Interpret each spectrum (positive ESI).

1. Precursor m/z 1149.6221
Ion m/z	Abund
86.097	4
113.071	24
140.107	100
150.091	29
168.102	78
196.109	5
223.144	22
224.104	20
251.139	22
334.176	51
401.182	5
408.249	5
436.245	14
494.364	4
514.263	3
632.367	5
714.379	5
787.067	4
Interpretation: Unassigned. Observed at 4.5 min.

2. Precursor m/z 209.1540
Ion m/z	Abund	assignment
81.070	2
83.050	15	C5H7O+
84.960	19
85.964	3
93.071	3
95.050	100	C6H7O+
99.081	12	C6H11O+
102.971	3
109.102	6	C8H13+
117.960	3
125.986	4
127.112	25	C8H15O+ (loss of C5H6O)
131.086	2
135.080	2
143.997	2
173.133	4
191.143	8	C13H19O+ (loss of H2O)
209.154	9	C13H21O2+ (precursor)
Interpretation: Composition C13H21O2+; not identified further. Estimated probability 0.99. Observed at 5.0 min.

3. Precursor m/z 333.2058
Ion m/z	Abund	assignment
79.055	37	C6H7+
81.071	62	C6H9+
91.055	37	C7H7+
93.070	19	C7H9+
95.050	22	C6H7O+
99.081	45	C6H11O+
107.050	17	C7H7O+
109.065	79	C7H9O+
137.060	100	C8H9O2+
151.112	20	C10H15O+
165.128	15	C11H17O+
171.117	17	C13H15+
199.112	22	C14H15O+
205.123	18	C13H17O2+
217.122	27	C14H17O2+
235.133	20
297.185	20	C20H25O2+ (loss of 2 H2O)
333.204	19	C20H29O4+ (precursor)
Interpretation: Composition C20H29O4+; not identified further. Estimated probability 0.99. Observed at 5.5 min.

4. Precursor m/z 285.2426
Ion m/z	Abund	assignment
81.071	18	C6H9+
83.086	7	C6H11+
85.065	1
85.102	22	C6H13+
89.060	5
93.070	1
95.086	32	C7H11+
97.102	7	C7H13+
103.076	5	C5H11O2+
109.102	17	C8H13+
111.117	5	C8H15+
117.091	2	C6H13O2+
123.117	8	C9H15+
131.107	1
137.133	3	C10H17+
211.206	5	C14H27O+ (loss of C3H6O2)
229.216	10	C14H29O2+ (loss of C3H4O)
285.243	100	C17H33O3+ (precursor)
Interpretation: Composition C17H33O3+; not identified further. Estimated probability 1.00. Observed at 5.6 min.

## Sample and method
Organism: Stachytarpheta cayennensis
Instrument: Q Exactive
Preparation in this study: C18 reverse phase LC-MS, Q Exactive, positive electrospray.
Material: plant
Extract: methanol-water (4:1)
Latitude and longitude as deposited: 21.65 N, 158.07 W
Method: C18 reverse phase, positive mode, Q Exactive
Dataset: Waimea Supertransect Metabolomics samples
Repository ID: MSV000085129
